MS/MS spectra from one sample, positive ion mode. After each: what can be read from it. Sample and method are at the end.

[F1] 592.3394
59.0737 2 / 60.0814 3 / 86.0964 33 C5H12N+ / 104.1069 58 C5H14NO+ / 125.0000 5 / 133.0873 3 / 146.9834 10 C4H4O4P+ / 157.1353 11 / 184.0733 100 / 185.0782 2 / 244.0675 2 / 299.0075 2 / 317.9108 2 / 533.2728 10
Which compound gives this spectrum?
The ion is C30H52NNaO7P+. This ion alone may not settle the call. (p = 0.90). Eluted at 5.1 min.

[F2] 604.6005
67.0547 3 / 69.0706 4 C5H9+ / 82.0659 4 / 83.0860 3 / 97.1022 4 / 236.2369 55 C16H30N+ / 237.2437 13 / 250.2552 4 / 252.2718 3 / 254.2498 6 / 264.2421 7 / 264.2679 100 C18H34N+ / 265.2759 17 / 282.2824 6 / 586.6014 5 / 587.5945 3
What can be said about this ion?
Fragments are those of a ceramide. Mass fits Cer 40:1;O2, C40H79NO3, as [M+H-H2O]+. Sum composition; the individual chains are not resolved. Eluted at 6.6 min.

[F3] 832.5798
60.0811 2 / 86.0964 21 C5H12N+ / 124.9998 5 C2H6O4P+ / 146.9817 13 / 184.0733 100 C5H15NO4P+ / 185.0768 6
What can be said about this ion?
Lipid PC 40:7 (C48H82NO8P, [M+H]+); chains and positions are not fixed. (p = 0.91). Eluted at 5.7 min.

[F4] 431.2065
69.0337 5 C4H5O+ / 107.0854 4 C8H11+ / 111.0440 2 / 119.0855 18 C9H11+ / 129.0546 4 C6H9O3+ / 133.0648 100 C9H9O+ / 134.0681 11 / 135.0803 6 C9H11O+ / 147.0654 2 / 151.0752 4 C9H11O2+ / 279.1220 3
Annotation?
Ion C24H31O7+, likely [M+H]+ of C24H30O7; structure open. (p = 0.91). Eluted at 4.7 min.

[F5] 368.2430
81.0705 6 C6H9+ / 83.0863 2 / 85.0288 2 / 86.0963 100 C5H12N+ / 87.1002 6 / 95.0862 2 / 107.0862 2 / 109.1020 8 C8H13+ / 123.1179 3 / 124.0884 6 / 132.1036 3 / 135.1181 3 / 139.0764 2 / 147.1182 3 / 149.1343 3 / 151.1494 2 / 161.1337 2 / 195.1380 22 C12H19O2+ / 251.2592 6 / 264.9897 3 / 322.2369 66 C19H32NO3+ (loss of CH2O2) / 323.2392 17
Best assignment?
Ion C20H34NO5+, likely [M+H]+ of C20H33NO5; structure open. Class: Carboxylic acids and derivatives. (p = 0.76). Eluted at 4.5 min.

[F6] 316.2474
60.0815 12 C3H10N+ / 71.0862 4 C5H11+ / 81.0704 5 C6H9+ / 84.9604 3 / 85.0284 100 C4H5O2+ / 93.0703 3 / 95.0858 4 C7H11+ / 158.1176 24 C8H16NO2+ / 159.1215 3 / 175.8067 3 / 201.0562 3 / 204.1252 6 / 257.1794 5 / 270.2449 6 / 316.2469 56 precursor
Identity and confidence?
The ion is C17H34NO4+. (p = 1.00). Eluted at 3.9 min.

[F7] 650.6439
82.0656 5 / 184.0755 8 / 252.2679 9 C17H34N+ / 264.2678 100 C18H34N+ / 265.2714 23 / 282.2531 3 / 282.2835 12 / 632.6423 3
What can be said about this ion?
Tentative: Cer 18:1;O2/24:0 (C42H83NO3, [M+H]+). Eluted at 7.2 min.

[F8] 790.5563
60.0815 2 / 86.0964 18 C5H12N+ / 125.0014 4 / 146.9819 13 / 184.0734 100 C5H15NO4P+ / 185.0772 7
Which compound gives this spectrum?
Ion C42H81NO10P+, likely [M+H]+ of C42H80NO10P; structure open. (p = 0.93). Eluted at 7.1 min.

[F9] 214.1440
57.0705 14 C4H9+ / 58.0658 16 C3H8N+ / 69.0705 13 C5H9+ / 72.0815 10 C4H10N+ / 74.0972 31 C4H12N+ / 86.0968 21 C5H12N+ / 88.0764 42 C4H10NO+ / 95.0861 23 C7H11+ / 100.0762 16 C5H10NO+ / 123.0814 15 C8H11O+ (loss of C3H9NO2) / 126.1291 28 / 131.9313 10 / 132.1031 11 / 134.0140 10 / 149.9419 30 / 151.9420 33 / 151.9795 12 / 168.1385 100 C10H18NO+ (loss of CH2O2) / 172.1345 12 / 174.9785 24 / 198.1140 14 / 214.1437 88 precursor
Annotation?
Ion C11H20NO3+, likely [M+H]+ of C11H19NO3; structure open. (p = 0.95). Eluted at 3.2 min.

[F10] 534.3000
60.0816 2 C3H10N+ / 86.0963 19 C5H12N+ / 104.1069 100 C5H14NO+ / 105.1101 5 / 184.0733 17 / 475.2227 11 C21H41NaO6PS+ (loss of C3H9N) / 534.2932 4 precursor
What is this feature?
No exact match. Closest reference: LPC 16:0 ([M+Na]+ 518.3217), shifted by +15.9772 (+S -O). Ion C24H50NNaO6PS+, neutral C24H50NO6PS. The scaffold is a hypothesis. Eluted at 5.1 min.

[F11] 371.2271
89.0596 100 C4H9O2+ (*CCOCCO) / 90.0638 3 / 107.0710 4 / 133.0860 59 C6H13O3+ (*CCOCCOCCO) / 177.1149 12 / 197.1192 5 / 197.9828 3 / 284.0215 3 / 336.1600 3
What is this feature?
Octaethylene glycol, OCCOCCOCCOCCOCCOCCOCCOCCO; C16H34O9, [M+H]+. No standard was run. (p = 0.92). Eluted at 2.0 min.
Ranked candidates for C16H34O9 [M+H]+: Octaethylene glycol, OCCOCCOCCOCCOCCOCCOCCOCCO 0.92; other 0.08

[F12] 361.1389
57.0706 4 / 65.0719 3 / 91.0545 6 C7H7+ / 170.1691 4 / 178.0880 7 / 199.1251 5 / 214.1087 4 / 227.1208 20 / 255.1121 36 C15H15N2O2+ / 256.1178 5 / 273.1230 100 C15H17N2O3+ (loss of C3H4O3) / 274.1300 19 / 283.1065 36 C16H15N2O3+ (loss of C2H6O3) / 301.1172 54 C16H17N2O4+ (loss of C2H4O2) / 315.1386 7 / 316.1415 4 / 333.1478 14 / 342.1734 4 / 343.1321 11 / 361.1394 48 precursor
Best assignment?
Ion C18H21N2O6+, likely [M+H]+ of C18H20N2O6; structure open. (p = 0.95). Eluted at 2.3 min.
Ranked candidates for C18H20N2O6 [M+H]+: CC1=C(CCC(=O)O)C(=Cc2[nH]c(C=O)c(C)c2CCC(=O)O)NC1=O (in silico) 0.09; Cc1c(-c2[nH]c(C=O)c(CCC(=O)O)c2C)[nH]c(C=O)c1CCC(=O)O (in silico) 0.03; Cc1c(C=O)[nH]c(-c2[nH]c(C=O)c(C)c2CCC(=O)O)c1CCC(=O)O (in silico) 0.03; other 0.85

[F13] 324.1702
79.9571 2 / 97.0659 2 / 119.0611 5 C7H7N2+ / 123.1183 3 / 134.0611 4 C8H8NO+ / 212.1181 69 C13H14N3+ / 213.1225 8 / 250.1362 3 / 306.1589 17 C19H20N3O+ (loss of H2O) / 307.1629 3 / 324.1695 100 precursor
Annotation?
Tentative composition C19H22N3O2+. (p = 0.73). Eluted at 2.7 min.

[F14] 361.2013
57.0706 5 / 81.0705 5 / 93.0702 5 C7H9+ / 97.0658 13 C6H9O+ / 105.0711 4 / 107.0500 4 / 107.0863 6 C8H11+ / 109.0652 4 / 121.0648 44 C8H9O+ / 123.0816 5 / 123.1182 4 / 145.1022 6 C11H13+ / 149.0239 10 / 159.1184 4 / 163.1115 61 C11H15O+ / 187.1138 4 / 267.1765 7 / 283.1736 4 / 299.1689 4 / 301.1817 4 / 327.1994 6 / 361.2007 100 precursor
What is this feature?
Formula C21H28O5, ion [M+H]+. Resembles Cortisone (C1CC2(C)C(=CC1=O)CCC1C2C(=O)CC2(C)C1CCC2(O)C(=O)CO) but not peak for peak; possibly an isomer. Eluted at 3.3 min.

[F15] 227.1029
70.0654 33 C4H8N+ pyrrolinium (proline/pyrrolidine immonium) / 84.0444 52 C4H6NO+ (*C1CCC(=O)N1) / 84.9603 2 / 90.9766 8 / 114.0672 5 / 116.0706 100 C5H10NO2+ / 117.0753 7 / 128.9521 5 / 146.9622 2 / 163.0039 4 / 163.9422 8 / 181.0970 16 C9H13N2O2+ (loss of CH2O2) / 181.9531 7 / 182.1026 2 / 203.9380 8 / 208.9449 2 / 209.0925 8 C10H13N2O3+ (loss of H2O) / 211.1291 5 / 227.1040 26 precursor
Identity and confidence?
Putatively PyroGlu-Pro (C10H14N2O4, [M+H]+): O=C1CCC(C(=O)N2CCCC2C(=O)O)N1. Eluted at 0.5 min.

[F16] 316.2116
57.0708 3 C4H9+ / 102.0920 3 / 116.0716 6 C5H10NO2+ / 123.1181 3 / 144.0655 100 C6H10NO3+ / 145.0705 4 / 158.0812 14 C7H12NO3+ / 204.0866 34 C8H14NO5+ / 205.0909 2 / 207.9737 2 / 232.9306 4 / 270.2106 8 / 299.1427 7 / 316.2109 39 precursor
What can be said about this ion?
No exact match. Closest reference: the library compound, CCCCCC(CC)NC(CCCC(=O)O)C(=O)O ([M+H]+ 274.2013), shifted by +42.0106 (+C2H2O). Formula C16H29NO5, [M+H]+. The formula is firmer than the structure. Eluted at 3.4 min.

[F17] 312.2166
60.0816 11 C3H10N+ / 67.0548 7 C5H7+ / 71.0861 6 C5H11+ / 80.0577 6 / 81.0705 11 C6H9+ / 84.0814 8 C5H10N+ / 84.9602 13 / 85.0285 100 C4H5O2+ / 86.0324 15 / 93.0707 10 C7H9+ / 120.0808 98 C8H10N+ / 123.1102 7 / 123.1169 48 C9H15+ / 132.9229 6 / 149.0255 61 / 166.0885 30 / 184.0761 10 / 250.0903 28 / 266.9142 8 / 268.1002 32 / 286.1103 11 / 312.2165 74 precursor
What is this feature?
The ion is C17H30NO4+. (p = 0.99). Eluted at 2.9 min.

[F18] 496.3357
57.0703 3 C4H9+ / 60.0811 4 C3H10N+ / 71.0857 3 C5H11+ / 86.0964 15 C5H12N+ / 89.0596 17 / 95.0853 3 / 104.1069 67 C5H14NO+ / 105.1100 4 / 124.9999 5 C2H6O4P+ / 133.0861 9 / 177.1122 3 / 184.0733 100 C5H15NO4P+ / 185.0769 7 / 283.1741 7 / 478.3302 4 / 496.3394 12 precursor
What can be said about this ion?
Lipid LPC 16:0 (C24H50NO7P, [M+H]+), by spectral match. Eluted at 5.6 min.

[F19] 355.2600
81.0699 55 C6H9+ / 85.0292 51 C4H5O2+ / 93.0707 49 C7H9+ / 95.0854 28 C7H11+ / 105.0710 27 / 107.0854 46 C8H11+ / 109.1022 25 C8H13+ / 119.0870 24 / 121.1026 28 / 133.1012 32 C10H13+ / 135.1185 37 / 145.1014 34 C11H13+ / 147.1166 32 C11H15+ / 149.1342 20 / 159.1193 18 / 161.1324 34 C12H17+ / 173.1340 14 / 175.1505 17 / 215.1821 19 / 221.1562 21 / 275.2047 20 / 355.2632 100 precursor
What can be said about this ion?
The ion is C24H35O2+. (p = 0.99). Eluted at 4.5 min.
Ranked candidates for C24H38O4 [M+H-2H2O]+: CC(CCC(=O)O)=C1CCC2C3C(O)CC4CC(O)CCC4(C)C3CCC12C 0.07; CC(C=CC(=O)O)C1CCC2C3CC(O)C4CC(O)CCC4(C)C3CCC12C (in silico) 0.03; other 0.90

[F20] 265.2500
55.0547 22 C4H7+ / 57.0703 30 C4H9+ / 67.0545 31 C5H7+ / 69.0701 54 C5H9+ / 71.0857 24 C5H11+ / 81.0699 63 C6H9+ / 83.0855 56 C6H11+ / 93.0697 21 C7H9+ / 95.0854 86 C7H11+ / 97.0647 14 C6H9O+ / 97.1010 46 C7H13+ / 98.9840 45 / 107.0854 22 C8H11+ / 109.1011 48 C8H13+ / 111.1167 21 C8H15+ / 121.1011 42 C9H13+ / 123.1167 21 C9H15+ / 135.1168 36 C10H15+ / 149.1324 24 C11H17+ / 163.1480 14 C12H19+ / 247.2413 42 C18H31+ (loss of H2O) / 265.2513 100 precursor
Annotation?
Ion C18H33O+, likely [M+H-H2O]+ of C18H34O2; structure open. (p = 0.92). Eluted at 5.5 min.

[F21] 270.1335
55.0549 2 / 69.0705 3 / 70.0653 47 C4H8N+ / 81.0708 12 C6H9+ / 84.9604 3 / 85.0656 3 / 102.0922 3 / 102.9718 3 / 109.0655 5 C7H9O+ / 116.0705 37 C5H10NO2+ / 130.0661 4 C9H8N+ / 131.0739 3 / 147.1177 2 / 155.0731 3 / 165.0930 3 / 191.1093 3 / 192.9128 3 / 218.9998 3 / 220.9092 2 / 230.9987 4 / 252.1225 100 C13H18NO4+ (loss of H2O) / 253.1298 15 C13H19NO4+•
What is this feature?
Ion C13H20NO5+, likely [M+H]+ of C13H19NO5; structure open. (p = 0.97). Eluted at 2.6 min.
Ranked candidates for C13H19NO5 [M+H]+: O=C(O)C1CCCCC1C(=O)N1CCCC1C(=O)O (in silico) 0.18; other 0.82

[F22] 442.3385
57.0343 8 C3H5O+ / 59.0495 100 C3H7O+ / 60.0532 3 / 115.0762 3 / 117.0909 42 C6H13O2+ / 118.0949 2 / 175.1353 20 C12H17N+• / 425.3146 2
Which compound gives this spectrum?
The ion is C21H48NO8+. (p = 1.00). Eluted at 3.6 min.

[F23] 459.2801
80.9498 4 / 87.0443 6 C4H7O2+ / 89.0596 100 C4H9O2+ (*CCOCCO) / 90.0642 6 / 133.0859 60 C6H13O3+ (*CCOCCOCCO) / 152.0772 5 / 177.1148 22 / 180.8129 5
What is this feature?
decaethylene glycol, OCCOCCOCCOCCOCCOCCOCCOCCOCCOCCO; C20H42O11, [M+H]+. No standard was run. Class: Organooxygen compounds. (p = 0.91). Eluted at 2.2 min.
Ranked candidates for C20H42O11 [M+H]+: decaethylene glycol, OCCOCCOCCOCCOCCOCCOCCOCCOCCOCCO 0.91; other 0.09

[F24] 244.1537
56.0499 39 C3H6N+ / 74.0609 9 C3H8NO+ / 84.0451 9 C4H6NO+ / 84.0815 19 C5H10N+ / 84.9604 5 / 86.0964 36 C5H12N+ / 97.1015 3 / 102.0549 100 C4H8NO2+ / 102.0913 26 C5H12NO+ / 130.0864 46 C6H12NO2+ / 154.1225 46 C9H16NO+ (loss of C3H6O3) / 155.1274 4 / 163.0034 3 / 176.9739 5 / 180.1392 4 / 198.1520 9 / 200.1116 8 / 200.1282 41 C10H18NO3+ (loss of C2H4O) / 204.9299 3 / 226.1437 24 C12H20NO3+ (loss of H2O) / 227.1495 3 / 244.1539 56 precursor
Best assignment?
The ion is C12H22NO4+. Class: Carboxylic acids and derivatives. (p = 1.00). Eluted at 2.5 min.

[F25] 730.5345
86.0964 13 C5H12N+ / 104.1068 5 C5H14NO+ / 125.0011 4 / 146.9819 14 / 184.0733 100 C5H15NO4P+ / 185.0770 6 / 337.2790 3 / 483.2486 5 / 542.3213 5
Annotation?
Ion C40H77NO8P+, likely [M+H]+ of C40H76NO8P; structure open. (p = 0.95). Eluted at 5.0 min.

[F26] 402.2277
57.0705 3 / 109.1021 4 / 120.0808 100 C8H10N+ / 121.0850 7 / 123.1179 3 / 149.1339 3 / 151.1500 2 / 166.0866 15 C9H12NO2+ / 195.1381 16 C12H19O2+ / 284.2840 2 / 356.2211 39 C22H30NO3+ (loss of CH2O2) / 357.2319 9
Best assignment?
Ion C23H32NO5+, likely [M+H]+ of C23H31NO5; structure open. (p = 0.87). Eluted at 4.6 min.

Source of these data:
Organism or sample type: Homo sapiens
Acquired on: Q Exactive
Preparation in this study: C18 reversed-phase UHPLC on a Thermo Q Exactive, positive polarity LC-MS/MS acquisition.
Method: C18 RP-UHPLC, positive mode, Q Exactive
Material: blood plasma
Title: ONR HumanStudy
Repository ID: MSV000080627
